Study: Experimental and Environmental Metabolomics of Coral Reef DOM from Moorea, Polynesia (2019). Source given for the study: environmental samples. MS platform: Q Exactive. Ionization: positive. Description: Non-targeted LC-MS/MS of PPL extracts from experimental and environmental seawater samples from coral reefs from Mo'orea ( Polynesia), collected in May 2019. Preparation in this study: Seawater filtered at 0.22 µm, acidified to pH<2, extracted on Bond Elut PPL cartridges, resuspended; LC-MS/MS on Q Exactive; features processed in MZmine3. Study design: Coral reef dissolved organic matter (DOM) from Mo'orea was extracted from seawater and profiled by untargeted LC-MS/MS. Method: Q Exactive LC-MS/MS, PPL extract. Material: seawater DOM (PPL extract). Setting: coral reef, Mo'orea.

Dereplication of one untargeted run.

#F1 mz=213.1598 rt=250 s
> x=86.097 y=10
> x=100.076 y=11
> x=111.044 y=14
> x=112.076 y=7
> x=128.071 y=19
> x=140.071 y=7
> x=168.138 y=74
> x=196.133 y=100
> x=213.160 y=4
Ion formula C11H21N2O2+; adduct and structure open.
Annotated peaks: 86.097: C5H12N+; 100.076: C5H10NO+; 111.044: C6H7O2+; 112.076: C6H10NO+; 128.071: C6H10NO2+ (loss of C5H11N); 140.071: C7H10NO2+ (loss of C4H11N); 168.138: C10H18NO+ (loss of CH3NO); 196.133: C11H18NO2+ (loss of NH3); 213.160: C11H21N2O2+ precursor

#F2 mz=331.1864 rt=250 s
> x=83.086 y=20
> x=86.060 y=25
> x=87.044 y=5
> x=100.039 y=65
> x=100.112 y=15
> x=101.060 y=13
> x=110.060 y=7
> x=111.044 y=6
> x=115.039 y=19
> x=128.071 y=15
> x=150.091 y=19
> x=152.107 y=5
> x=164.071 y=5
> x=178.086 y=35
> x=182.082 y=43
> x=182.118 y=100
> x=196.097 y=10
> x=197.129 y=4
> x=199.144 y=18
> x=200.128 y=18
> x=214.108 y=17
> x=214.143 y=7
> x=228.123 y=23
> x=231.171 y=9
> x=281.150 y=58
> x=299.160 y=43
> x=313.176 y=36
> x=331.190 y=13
C15H27N2O6+; most likely C15H26N2O6 as [M+H]+. No structure assigned.
Annotated peaks: 83.086: C6H11+; 86.060: C4H8NO+; 87.044: C4H7O2+; 100.039: C4H6NO2+; 100.112: C6H14N+; 101.060: C5H9O2+; 110.060: C6H8NO+; 111.044: C6H7O2+; 115.039: C5H7O3+; 128.071: C6H10NO2+; 150.091: C9H12NO+; 152.107: C9H14NO+; 164.071: C9H10NO2+; 178.086: C10H12NO2+; 182.082: C9H12NO3+; 182.118: C10H16NO2+; 196.097: C10H14NO3+; 197.129: C10H17N2O2+; 199.144: C10H19N2O2+; 200.128: C10H18NO3+; 214.108: C10H16NO4+; 214.143: C11H20NO3+; 228.123: C11H18NO4+; 231.171: C11H23N2O3+; 281.150: C14H21N2O4+ (loss of CH6O2); 299.160: C14H23N2O5+ (loss of CH4O); 313.176: C15H25N2O5+ (loss of H2O); 331.190: C15H27N2O6+ precursor

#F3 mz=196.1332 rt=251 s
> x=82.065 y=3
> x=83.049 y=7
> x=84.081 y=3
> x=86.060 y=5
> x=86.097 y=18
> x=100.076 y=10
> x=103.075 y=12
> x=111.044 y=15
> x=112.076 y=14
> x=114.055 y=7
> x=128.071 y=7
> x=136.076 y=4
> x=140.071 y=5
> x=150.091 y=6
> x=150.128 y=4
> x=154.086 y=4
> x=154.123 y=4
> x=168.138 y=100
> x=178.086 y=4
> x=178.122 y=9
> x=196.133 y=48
Ion formula C11H18NO2+; adduct and structure open.
Annotated peaks: 83.049: C5H7O+; 86.060: C4H8NO+; 86.097: C5H12N+; 100.076: C5H10NO+ (loss of C6H8O); 103.075: C5H11O2+ (loss of C6H7N); 111.044: C6H7O2+ (loss of C5H11N); 112.076: C6H10NO+ (loss of C5H8O); 114.055: C5H8NO2+ (loss of C6H10); 128.071: C6H10NO2+ (loss of C5H8); 140.071: C7H10NO2+ (loss of C4H8); 150.091: C9H12NO+ (loss of C2H6O); 168.138: C10H18NO+ (loss of CO); 178.122: C11H16NO+ (loss of H2O); 196.133: C11H18NO2+ precursor

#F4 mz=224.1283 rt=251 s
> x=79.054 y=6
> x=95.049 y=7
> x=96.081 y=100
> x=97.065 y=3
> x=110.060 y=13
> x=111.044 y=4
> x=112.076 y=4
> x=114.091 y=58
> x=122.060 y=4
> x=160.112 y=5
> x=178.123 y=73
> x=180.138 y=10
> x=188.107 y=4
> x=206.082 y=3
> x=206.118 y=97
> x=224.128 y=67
Ion formula C12H18NO3+; adduct and structure open.
Annotated peaks: 79.054: C6H7+; 95.049: C6H7O+; 96.081: C6H10N+; 110.060: C6H8NO+; 111.044: C6H7O2+; 114.091: C6H12NO+; 122.060: C7H8NO+; 160.112: C11H14N+ (loss of CH2O2 + H2O); 178.123: C11H16NO+ (loss of CH2O2); 180.138: C11H18NO+ (loss of CO2); 188.107: C12H14NO+ (loss of 2 H2O); 206.118: C12H16NO2+ (loss of H2O); 224.128: C12H18NO3+ precursor

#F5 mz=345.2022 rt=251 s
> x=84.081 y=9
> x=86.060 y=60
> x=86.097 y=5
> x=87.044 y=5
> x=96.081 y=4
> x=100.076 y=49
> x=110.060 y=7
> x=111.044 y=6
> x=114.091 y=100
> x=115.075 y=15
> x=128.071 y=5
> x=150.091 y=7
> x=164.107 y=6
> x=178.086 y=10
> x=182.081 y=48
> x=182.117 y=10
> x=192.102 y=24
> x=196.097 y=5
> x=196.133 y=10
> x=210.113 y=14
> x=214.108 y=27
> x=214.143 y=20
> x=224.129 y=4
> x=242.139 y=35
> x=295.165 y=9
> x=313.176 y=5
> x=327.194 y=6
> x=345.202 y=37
C16H29N2O6+; most likely C16H28N2O6 as [M+H]+. No structure assigned. Likely class: Carboxylic acids and derivatives.
Ranked candidates for C16H28N2O6 [M+H]+: O=C(O)CCCNC(=O)CCCCCCC(=O)NCCCC(=O)O, p=0.15; O=C(O)CCCCCNC(=O)CCCCC(=O)NCCCC(=O)O (in silico), p=0.14; other, p=0.71
Annotated peaks: 84.081: C5H10N+; 86.060: C4H8NO+; 86.097: C5H12N+; 87.044: C4H7O2+; 96.081: C6H10N+; 100.076: C5H10NO+; 110.060: C6H8NO+; 111.044: C6H7O2+; 114.091: C6H12NO+; 115.075: C6H11O2+; 128.071: C6H10NO2+; 150.091: C9H12NO+; 164.107: C10H14NO+; 178.086: C10H12NO2+; 182.081: C9H12NO3+; 182.117: C10H16NO2+; 196.097: C10H14NO3+; 196.133: C11H18NO2+; 210.113: C11H16NO3+; 214.108: C10H16NO4+; 214.143: C11H20NO3+; 224.129: C12H18NO3+; 242.139: C12H20NO4+; 295.165: C15H23N2O4+ (loss of CH6O2); 313.176: C15H25N2O5+ (loss of CH4O); 345.202: C16H29N2O6+ precursor

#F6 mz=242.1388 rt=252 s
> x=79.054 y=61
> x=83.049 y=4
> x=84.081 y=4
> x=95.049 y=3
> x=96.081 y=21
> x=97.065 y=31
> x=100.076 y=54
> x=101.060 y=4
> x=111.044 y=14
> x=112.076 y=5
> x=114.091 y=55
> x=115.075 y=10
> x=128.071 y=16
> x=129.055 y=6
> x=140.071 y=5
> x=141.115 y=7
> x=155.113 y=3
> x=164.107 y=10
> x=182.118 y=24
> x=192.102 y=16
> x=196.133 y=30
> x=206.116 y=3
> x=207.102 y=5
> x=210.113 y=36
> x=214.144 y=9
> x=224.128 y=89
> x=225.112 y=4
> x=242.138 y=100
Ion formula C12H20NO4+; adduct and structure open.
Annotated peaks: 79.054: C6H7+; 83.049: C5H7O+; 84.081: C5H10N+; 96.081: C6H10N+; 97.065: C6H9O+; 100.076: C5H10NO+; 101.060: C5H9O2+; 111.044: C6H7O2+; 112.076: C6H10NO+; 114.091: C6H12NO+; 115.075: C6H11O2+; 128.071: C6H10NO2+; 129.055: C6H9O3+; 140.071: C7H10NO2+; 164.107: C10H14NO+ (loss of C2H6O3); 182.118: C10H16NO2+ (loss of C2H4O2); 192.102: C11H14NO2+ (loss of CH6O2); 196.133: C11H18NO2+ (loss of CH2O2); 207.102: C12H15O3+ (loss of H2O + NH3); 210.113: C11H16NO3+ (loss of CH4O); 214.144: C11H20NO3+ (loss of CO); 224.128: C12H18NO3+ (loss of H2O); 225.112: C12H17O4+ (loss of NH3); 242.138: C12H20NO4+ precursor

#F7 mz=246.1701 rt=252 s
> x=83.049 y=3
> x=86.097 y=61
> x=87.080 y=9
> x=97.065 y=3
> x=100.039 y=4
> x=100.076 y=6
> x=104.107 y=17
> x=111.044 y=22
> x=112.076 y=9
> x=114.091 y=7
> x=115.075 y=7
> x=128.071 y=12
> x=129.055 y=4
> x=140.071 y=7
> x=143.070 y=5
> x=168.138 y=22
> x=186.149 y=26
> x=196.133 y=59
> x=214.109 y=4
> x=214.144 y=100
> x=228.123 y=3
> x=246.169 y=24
Ion formula C12H24NO4+; adduct and structure open.
Annotated peaks: 86.097: C5H12N+; 87.080: C5H11O+; 100.076: C5H10NO+; 104.107: C5H14NO+; 111.044: C6H7O2+; 112.076: C6H10NO+; 114.091: C6H12NO+; 115.075: C6H11O2+; 128.071: C6H10NO2+; 129.055: C6H9O3+; 143.070: C7H11O3+; 168.138: C10H18NO+ (loss of C2H6O3); 186.149: C10H20NO2+ (loss of C2H4O2); 196.133: C11H18NO2+ (loss of CH6O2); 214.144: C11H20NO3+ (loss of CH4O); 246.169: C12H24NO4+ precursor

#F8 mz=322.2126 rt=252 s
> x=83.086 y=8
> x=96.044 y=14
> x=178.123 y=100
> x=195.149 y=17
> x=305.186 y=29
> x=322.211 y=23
Tentative composition C17H28N3O3+.
Annotated peaks: 83.086: C6H11+; 96.044: C5H6NO+; 178.123: C11H16NO+; 195.149: C11H19N2O+; 305.186: C17H25N2O3+ (loss of NH3); 322.211: C17H28N3O3+ precursor

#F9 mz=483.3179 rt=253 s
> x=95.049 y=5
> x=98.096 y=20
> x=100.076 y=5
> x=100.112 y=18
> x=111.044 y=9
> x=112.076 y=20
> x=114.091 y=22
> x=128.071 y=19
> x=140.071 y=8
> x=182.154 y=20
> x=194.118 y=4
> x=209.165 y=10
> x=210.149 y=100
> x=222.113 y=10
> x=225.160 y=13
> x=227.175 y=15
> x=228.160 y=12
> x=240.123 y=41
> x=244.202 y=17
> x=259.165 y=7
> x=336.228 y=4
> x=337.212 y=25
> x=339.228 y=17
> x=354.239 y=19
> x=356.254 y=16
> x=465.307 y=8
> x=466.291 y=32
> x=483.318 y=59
C24H43N4O6+; most likely C24H42N4O6 as [M+H]+. No structure assigned.
Annotated peaks: 95.049: C6H7O+; 98.096: C6H12N+; 100.076: C5H10NO+; 100.112: C6H14N+; 111.044: C6H7O2+; 112.076: C6H10NO+; 114.091: C6H12NO+; 128.071: C6H10NO2+; 140.071: C7H10NO2+; 182.154: C11H20NO+; 194.118: C11H16NO2+; 209.165: C12H21N2O+; 210.149: C12H20NO2+; 222.113: C12H16NO3+; 225.160: C12H21N2O2+; 227.175: C12H23N2O2+; 228.160: C12H22NO3+; 240.123: C12H18NO4+; 244.202: C12H26N3O2+; 259.165: C12H23N2O4+; 336.228: C18H30N3O3+; 337.212: C18H29N2O4+; 339.228: C18H31N2O4+; 354.239: C18H32N3O4+; 356.254: C18H34N3O4+; 465.307: C24H41N4O5+ (loss of H2O); 466.291: C24H40N3O6+ (loss of NH3); 483.318: C24H43N4O6+ precursor

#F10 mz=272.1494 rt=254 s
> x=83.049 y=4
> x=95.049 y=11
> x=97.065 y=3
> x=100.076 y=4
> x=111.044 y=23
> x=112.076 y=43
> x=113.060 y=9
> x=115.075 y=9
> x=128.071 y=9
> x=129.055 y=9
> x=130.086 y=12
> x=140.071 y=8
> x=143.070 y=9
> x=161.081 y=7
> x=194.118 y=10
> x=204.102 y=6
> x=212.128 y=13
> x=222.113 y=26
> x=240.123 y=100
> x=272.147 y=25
Ion formula C13H22NO5+; adduct and structure open.
Annotated peaks: 83.049: C5H7O+; 95.049: C6H7O+; 100.076: C5H10NO+; 111.044: C6H7O2+; 112.076: C6H10NO+; 113.060: C6H9O2+; 115.075: C6H11O2+; 128.071: C6H10NO2+; 129.055: C6H9O3+; 130.086: C6H12NO2+; 140.071: C7H10NO2+; 143.070: C7H11O3+; 161.081: C7H13O4+; 194.118: C11H16NO2+ (loss of C2H6O3); 204.102: C12H14NO2+ (loss of CH8O3); 212.128: C11H18NO3+ (loss of C2H4O2); 222.113: C12H16NO3+ (loss of CH6O2); 240.123: C12H18NO4+ (loss of CH4O); 272.147: C13H22NO5+ precursor

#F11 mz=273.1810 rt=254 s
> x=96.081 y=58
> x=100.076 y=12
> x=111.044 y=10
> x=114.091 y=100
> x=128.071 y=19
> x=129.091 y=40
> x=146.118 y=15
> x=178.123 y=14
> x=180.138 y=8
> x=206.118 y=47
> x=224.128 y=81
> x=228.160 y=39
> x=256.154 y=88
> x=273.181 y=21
Ion formula C13H25N2O4+; adduct and structure open.
Annotated peaks: 96.081: C6H10N+; 100.076: C5H10NO+; 111.044: C6H7O2+; 114.091: C6H12NO+; 128.071: C6H10NO2+; 129.091: C7H13O2+; 146.118: C7H16NO2+; 178.123: C11H16NO+ (loss of C2H9NO3); 180.138: C11H18NO+ (loss of C2H7NO3); 206.118: C12H16NO2+ (loss of CH9NO2); 224.128: C12H18NO3+ (loss of CH7NO); 228.160: C12H22NO3+ (loss of CH3NO); 256.154: C13H22NO4+ (loss of NH3); 273.181: C13H25N2O4+ precursor

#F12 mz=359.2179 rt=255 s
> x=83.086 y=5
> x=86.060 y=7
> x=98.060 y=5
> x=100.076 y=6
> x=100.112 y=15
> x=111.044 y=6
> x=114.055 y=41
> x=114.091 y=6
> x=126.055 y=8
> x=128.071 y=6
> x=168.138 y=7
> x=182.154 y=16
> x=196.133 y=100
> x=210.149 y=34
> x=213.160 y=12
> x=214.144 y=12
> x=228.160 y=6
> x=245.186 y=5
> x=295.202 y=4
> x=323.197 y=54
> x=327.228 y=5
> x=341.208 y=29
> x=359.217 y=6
C17H31N2O6+; most likely C17H30N2O6 as [M+H]+. No structure assigned.
Ranked candidates for C17H30N2O6 [M+H]+: O=C(O)CCCCC(=O)NCCCCCCNC(=O)CCCC(=O)O (in silico), p=0.13; other, p=0.87
Annotated peaks: 83.086: C6H11+; 86.060: C4H8NO+; 98.060: C5H8NO+; 100.076: C5H10NO+; 100.112: C6H14N+; 111.044: C6H7O2+; 114.055: C5H8NO2+; 114.091: C6H12NO+; 126.055: C6H8NO2+; 128.071: C6H10NO2+; 168.138: C10H18NO+; 182.154: C11H20NO+; 196.133: C11H18NO2+; 210.149: C12H20NO2+; 213.160: C11H21N2O2+; 214.144: C11H20NO3+; 228.160: C12H22NO3+; 245.186: C12H25N2O3+; 295.202: C16H27N2O3+ (loss of CH2O2 + H2O); 323.197: C17H27N2O4+ (loss of 2 H2O); 341.208: C17H29N2O5+ (loss of H2O); 359.217: C17H31N2O6+ precursor

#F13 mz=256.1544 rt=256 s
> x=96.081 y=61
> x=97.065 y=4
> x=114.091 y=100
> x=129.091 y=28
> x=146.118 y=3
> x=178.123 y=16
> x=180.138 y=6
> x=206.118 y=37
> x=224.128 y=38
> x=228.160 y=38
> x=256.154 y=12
Ion formula C13H22NO4+; adduct and structure open.
Annotated peaks: 96.081: C6H10N+; 114.091: C6H12NO+; 129.091: C7H13O2+; 178.123: C11H16NO+ (loss of C2H6O3); 180.138: C11H18NO+ (loss of C2H4O3); 206.118: C12H16NO2+ (loss of CH6O2); 224.128: C12H18NO3+ (loss of CH4O); 228.160: C12H22NO3+ (loss of CO); 256.154: C13H22NO4+ precursor

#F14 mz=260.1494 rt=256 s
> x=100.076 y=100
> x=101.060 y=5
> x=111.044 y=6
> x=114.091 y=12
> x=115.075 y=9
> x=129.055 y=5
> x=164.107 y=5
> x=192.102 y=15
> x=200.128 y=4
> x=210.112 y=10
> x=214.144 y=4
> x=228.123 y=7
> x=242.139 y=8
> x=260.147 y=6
C12H22NO5+; most likely C12H21NO5 as [M+H]+. No structure assigned.
Ranked candidates for C12H21NO5 [M+H]+: O=C(O)CCCCCC(=O)NCCCCC(=O)O (in silico), p=0.11; 6-(5-carboxypentylamino)-6-oxohexanoic acid, O=C(O)CCCCCNC(=O)CCCCC(=O)O, p=0.04; CC(C)C(NC(=O)CCCCCC(=O)O)C(=O)O (in silico), p=0.03; other, p=0.82
Annotated peaks: 100.076: C5H10NO+; 101.060: C5H9O2+; 111.044: C6H7O2+; 114.091: C6H12NO+; 115.075: C6H11O2+; 129.055: C6H9O3+; 164.107: C10H14NO+ (loss of C2H8O4); 192.102: C11H14NO2+ (loss of CH8O3); 200.128: C10H18NO3+ (loss of C2H4O2); 210.112: C11H16NO3+ (loss of CH6O2); 214.144: C11H20NO3+ (loss of CH2O2); 228.123: C11H18NO4+ (loss of CH4O); 242.139: C12H20NO4+ (loss of H2O); 260.147: C12H22NO5+ precursor

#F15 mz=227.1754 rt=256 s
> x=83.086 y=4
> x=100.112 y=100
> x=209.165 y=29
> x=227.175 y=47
Ion formula C12H23N2O2+; adduct and structure open.
Annotated peaks: 83.086: C6H11+; 100.112: C6H14N+; 209.165: C12H21N2O+ (loss of H2O); 227.175: C12H23N2O2+ precursor

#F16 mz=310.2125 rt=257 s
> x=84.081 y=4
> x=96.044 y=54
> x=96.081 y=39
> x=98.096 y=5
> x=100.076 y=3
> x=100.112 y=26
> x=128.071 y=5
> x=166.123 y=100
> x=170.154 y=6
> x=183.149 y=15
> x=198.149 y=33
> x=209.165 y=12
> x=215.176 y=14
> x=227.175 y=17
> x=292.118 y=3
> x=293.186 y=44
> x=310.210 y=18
Ion formula C16H28N3O3+; adduct and structure open.
Annotated peaks: 84.081: C5H10N+; 96.044: C5H6NO+; 96.081: C6H10N+; 98.096: C6H12N+; 100.112: C6H14N+; 128.071: C6H10NO2+; 166.123: C10H16NO+; 170.154: C10H20NO+; 183.149: C10H19N2O+; 198.149: C11H20NO2+; 209.165: C12H21N2O+; 215.176: C11H23N2O2+ (loss of C5H5NO); 227.175: C12H23N2O2+ (loss of C4H5NO); 293.186: C16H25N2O3+ (loss of NH3); 310.210: C16H28N3O3+ precursor

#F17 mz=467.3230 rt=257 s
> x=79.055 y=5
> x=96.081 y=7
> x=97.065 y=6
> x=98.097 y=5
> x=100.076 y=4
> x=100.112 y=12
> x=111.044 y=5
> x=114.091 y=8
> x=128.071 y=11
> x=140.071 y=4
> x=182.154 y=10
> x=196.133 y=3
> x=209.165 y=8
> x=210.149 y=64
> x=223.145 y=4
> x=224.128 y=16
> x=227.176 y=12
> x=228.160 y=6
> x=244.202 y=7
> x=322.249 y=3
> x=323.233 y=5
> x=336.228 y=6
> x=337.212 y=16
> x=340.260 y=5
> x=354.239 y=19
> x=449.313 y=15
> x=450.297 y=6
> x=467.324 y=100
Ion formula C24H43N4O5+; adduct and structure open.
Annotated peaks: 79.055: C6H7+; 96.081: C6H10N+; 97.065: C6H9O+; 98.097: C6H12N+; 100.076: C5H10NO+; 100.112: C6H14N+; 111.044: C6H7O2+; 114.091: C6H12NO+; 128.071: C6H10NO2+; 140.071: C7H10NO2+; 182.154: C11H20NO+; 196.133: C11H18NO2+; 209.165: C12H21N2O+; 210.149: C12H20NO2+; 223.145: C12H19N2O2+; 224.128: C12H18NO3+; 227.176: C12H23N2O2+; 228.160: C12H22NO3+; 244.202: C12H26N3O2+; 323.233: C18H31N2O3+; 336.228: C18H30N3O3+; 337.212: C18H29N2O4+; 340.260: C18H34N3O3+; 354.239: C18H32N3O4+; 449.313: C24H41N4O4+ (loss of H2O); 450.297: C24H40N3O5+ (loss of NH3); 467.324: C24H43N4O5+ precursor

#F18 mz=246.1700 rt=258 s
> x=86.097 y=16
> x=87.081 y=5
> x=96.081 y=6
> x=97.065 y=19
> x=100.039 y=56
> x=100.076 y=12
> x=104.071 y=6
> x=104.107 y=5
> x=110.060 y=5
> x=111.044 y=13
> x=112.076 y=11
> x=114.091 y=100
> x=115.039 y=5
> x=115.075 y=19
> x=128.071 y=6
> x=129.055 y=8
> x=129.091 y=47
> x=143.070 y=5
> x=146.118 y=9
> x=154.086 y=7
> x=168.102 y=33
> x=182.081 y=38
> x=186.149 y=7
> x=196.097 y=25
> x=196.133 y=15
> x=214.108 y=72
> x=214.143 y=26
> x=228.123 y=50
Ion formula C12H24NO4+; adduct and structure open.
Annotated peaks: 86.097: C5H12N+; 87.081: C5H11O+; 96.081: C6H10N+; 97.065: C6H9O+; 100.039: C4H6NO2+; 100.076: C5H10NO+; 104.071: C4H10NO2+; 104.107: C5H14NO+; 110.060: C6H8NO+; 111.044: C6H7O2+; 112.076: C6H10NO+; 114.091: C6H12NO+; 115.039: C5H7O3+; 115.075: C6H11O2+; 128.071: C6H10NO2+; 129.055: C6H9O3+; 129.091: C7H13O2+; 143.070: C7H11O3+; 146.118: C7H16NO2+; 168.102: C9H14NO2+ (loss of C3H10O2); 186.149: C10H20NO2+ (loss of C2H4O2); 196.133: C11H18NO2+ (loss of CH6O2); 214.143: C11H20NO3+ (loss of CH4O)

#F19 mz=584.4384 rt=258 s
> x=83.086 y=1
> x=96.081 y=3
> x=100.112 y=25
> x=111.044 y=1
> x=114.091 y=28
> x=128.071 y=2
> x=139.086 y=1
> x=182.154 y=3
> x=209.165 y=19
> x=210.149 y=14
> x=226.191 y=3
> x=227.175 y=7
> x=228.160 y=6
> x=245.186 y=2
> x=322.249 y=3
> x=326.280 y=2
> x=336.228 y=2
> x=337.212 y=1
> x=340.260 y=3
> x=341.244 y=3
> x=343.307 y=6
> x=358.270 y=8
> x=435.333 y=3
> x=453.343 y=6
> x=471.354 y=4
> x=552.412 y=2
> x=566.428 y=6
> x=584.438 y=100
C30H58N5O6+; most likely C30H57N5O6 as [M+H]+. No structure assigned. Likely class: Fatty Acyls.
Annotated peaks: 83.086: C6H11+; 96.081: C6H10N+; 100.112: C6H14N+; 111.044: C6H7O2+; 114.091: C6H12NO+; 128.071: C6H10NO2+; 139.086: C7H11N2O+; 182.154: C11H20NO+; 209.165: C12H21N2O+; 210.149: C12H20NO2+; 226.191: C12H24N3O+; 227.175: C12H23N2O2+; 228.160: C12H22NO3+; 245.186: C12H25N2O3+; 322.249: C18H32N3O2+; 326.280: C18H36N3O2+; 336.228: C18H30N3O3+; 337.212: C18H29N2O4+; 340.260: C18H34N3O3+; 341.244: C18H33N2O4+; 343.307: C18H39N4O2+; 358.270: C18H36N3O4+; 435.333: C24H43N4O3+; 453.343: C24H45N4O4+; 471.354: C24H47N4O5+; 552.412: C29H54N5O5+ (loss of CH4O); 566.428: C30H56N5O5+ (loss of H2O); 584.438: C30H58N5O6+ precursor

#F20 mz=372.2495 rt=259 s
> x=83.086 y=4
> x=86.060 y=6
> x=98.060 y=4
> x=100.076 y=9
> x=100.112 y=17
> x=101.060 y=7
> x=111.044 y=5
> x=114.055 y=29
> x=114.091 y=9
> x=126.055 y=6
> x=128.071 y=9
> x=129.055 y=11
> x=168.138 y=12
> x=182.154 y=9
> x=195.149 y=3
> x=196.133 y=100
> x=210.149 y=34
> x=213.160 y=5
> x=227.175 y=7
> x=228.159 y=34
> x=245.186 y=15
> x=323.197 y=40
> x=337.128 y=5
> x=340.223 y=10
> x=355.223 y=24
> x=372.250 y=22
C18H34N3O5+; most likely C18H33N3O5 as [M+H]+. No structure assigned.
Annotated peaks: 83.086: C6H11+; 86.060: C4H8NO+; 100.076: C5H10NO+; 100.112: C6H14N+; 101.060: C5H9O2+; 111.044: C6H7O2+; 114.055: C5H8NO2+; 114.091: C6H12NO+; 126.055: C6H8NO2+; 128.071: C6H10NO2+; 129.055: C6H9O3+; 168.138: C10H18NO+; 182.154: C11H20NO+; 196.133: C11H18NO2+; 210.149: C12H20NO2+; 213.160: C11H21N2O2+; 227.175: C12H23N2O2+; 228.159: C12H22NO3+; 245.186: C12H25N2O3+; 323.197: C17H27N2O4+ (loss of CH7NO); 340.223: C17H30N3O4+ (loss of CH4O); 355.223: C18H31N2O5+ (loss of NH3); 372.250: C18H34N3O5+ precursor

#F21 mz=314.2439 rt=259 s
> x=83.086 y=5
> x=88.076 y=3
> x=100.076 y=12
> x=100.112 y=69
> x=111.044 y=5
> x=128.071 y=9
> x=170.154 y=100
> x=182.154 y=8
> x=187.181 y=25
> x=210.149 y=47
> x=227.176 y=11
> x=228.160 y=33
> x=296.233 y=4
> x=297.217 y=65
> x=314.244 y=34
C16H32N3O3+; most likely C16H31N3O3 as [M+H]+. No structure assigned. Likely class: Fatty Acyls.
Annotated peaks: 83.086: C6H11+; 100.076: C5H10NO+; 100.112: C6H14N+; 111.044: C6H7O2+; 128.071: C6H10NO2+; 170.154: C10H20NO+; 182.154: C11H20NO+; 187.181: C10H23N2O+; 210.149: C12H20NO2+; 227.176: C12H23N2O2+ (loss of C4H9NO); 228.160: C12H22NO3+ (loss of C4H10N2); 297.217: C16H29N2O3+ (loss of NH3); 314.244: C16H32N3O3+ precursor

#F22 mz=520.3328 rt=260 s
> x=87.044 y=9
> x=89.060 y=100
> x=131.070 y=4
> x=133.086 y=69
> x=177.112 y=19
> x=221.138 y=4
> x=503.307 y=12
undecaethylene glycol, C22H46O12, [M+NH4]+, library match (level 2). SMILES OCCOCCOCCOCCOCCOCCOCCOCCOCCOCCOCCO.
Annotated peaks: 87.044: C4H7O2+; 89.060: C4H9O2+ (piece *CCOCCO); 131.070: C6H11O3+; 133.086: C6H13O3+ (piece *CCOCCOCCO); 177.112: C8H17O4+ (piece *CCOCCOCCOCCO); 221.138: C10H21O5+ (piece *CCOCCOCCOCCOCCO); 503.307: C22H47O12+ (loss of NH3)
